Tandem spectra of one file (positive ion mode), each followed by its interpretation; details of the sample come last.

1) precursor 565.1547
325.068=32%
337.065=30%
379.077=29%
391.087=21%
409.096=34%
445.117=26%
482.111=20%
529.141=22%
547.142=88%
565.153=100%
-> Fragments: 547.142 C26H27O13+, 409.096 C15H21O13+, 325.068 C18H13O6+. Schaftoside, O=c1cc(-c2ccc(O)cc2)oc2c(C3OCC(O)C(O)C3O)c(O)c(C3OC(CO)C(O)C(O)C3O)c(O)c12 or a close isomer (C26H28O14, [M+H]+). Confidence 0.96. Elutes at 151 s.
Candidates for C26H28O14 [M+H]+, with the chance of each: Schaftoside, O=c1cc(-c2ccc(O)cc2)oc2c(C3OCC(O)C(O)C3O)c(O)c(C3OC(CO)C(O)C(O)C3O)c(O)c12 (0.48); Isoschaftoside, O=c1cc(-c2ccc(O)cc2)oc2c(C3OC(CO)C(O)C(O)C3O)c(O)c(C3OCC(O)C(O)C3O)c(O)c12 (0.18); O=c1c(C2OCC(O)C(O)C2O)c(-c2ccc(O)cc2)oc2cc(O)c(C3OC(CO)C(O)C(O)C3O)c(O)c12 (0.08); Apigenin 6-C-glucoside 8-C-arabinoside, O=c1cc(-c2ccc(O)cc2)oc2c(C3OC(CO)C(O)C3O)c(O)c(C3OC(CO)C(O)C(O)C3O)c(O)c12 (0.07); O=c1cc(-c2ccc(O)cc2)oc2c(C3OC(CO)C(O)C(O)C3O)c(O)c(C3OC(CO)C(O)C3O)c(O)c12 (0.05); something else (0.14)

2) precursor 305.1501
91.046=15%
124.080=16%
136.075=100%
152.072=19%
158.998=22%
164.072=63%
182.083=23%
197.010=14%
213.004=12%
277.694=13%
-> Fragment formulas: 164.072 C9H10NO2+, 136.075 C8H10NO+. Ion formula C16H21N2O4+; adduct and structure open. Confidence 0.98. Elutes at 169 s.

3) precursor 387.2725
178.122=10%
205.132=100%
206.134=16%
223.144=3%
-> Fragment formulas: 205.132 C10H18N2NaO+, 178.122 C11H16NO+. Ion formula C20H36N4NaO2+; adduct and structure open. Confidence 0.98. Elutes at 181 s.

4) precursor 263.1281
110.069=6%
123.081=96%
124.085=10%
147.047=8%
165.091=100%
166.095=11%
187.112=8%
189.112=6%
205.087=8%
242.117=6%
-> Main product ions: 205.087 C12H13O3+, 187.112 C13H15O+, 165.091 C10H13O2+, 123.081 C8H11O+. Ion formula C15H19O4+; adduct and structure open. Confidence 0.98. Elutes at 166 s.

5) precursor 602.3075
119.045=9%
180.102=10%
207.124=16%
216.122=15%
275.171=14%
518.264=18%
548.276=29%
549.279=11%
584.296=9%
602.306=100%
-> Fragment formulas: 584.296 C30H37F3N7O2+, 548.276 C30H33F3N7+, 119.045 C3H7N2O3+. Best formula C30H38F3N7O3 as [M+H]+; not identified further. Elutes at 156 s.

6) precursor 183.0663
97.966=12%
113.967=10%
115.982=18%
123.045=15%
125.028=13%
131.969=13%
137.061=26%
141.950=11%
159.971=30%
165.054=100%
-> Fragments: 165.054 C9H9O3+, 137.061 C8H9O2+. C9H11O4+; most likely C9H10O4 as [M+H]+. No structure assigned. Confidence 0.91. Elutes at 71 s.

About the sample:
Species: Homo sapiens
Acquired on: impact
Preparation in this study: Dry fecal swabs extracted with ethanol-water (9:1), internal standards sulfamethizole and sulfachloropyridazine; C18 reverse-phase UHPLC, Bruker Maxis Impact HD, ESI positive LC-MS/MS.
Material: feces
Clinical group: healthy
Method: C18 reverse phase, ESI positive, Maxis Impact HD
Time: day 18
Extract: ethanol-water (9:1)
Data set: Malawi Legume Study
Repository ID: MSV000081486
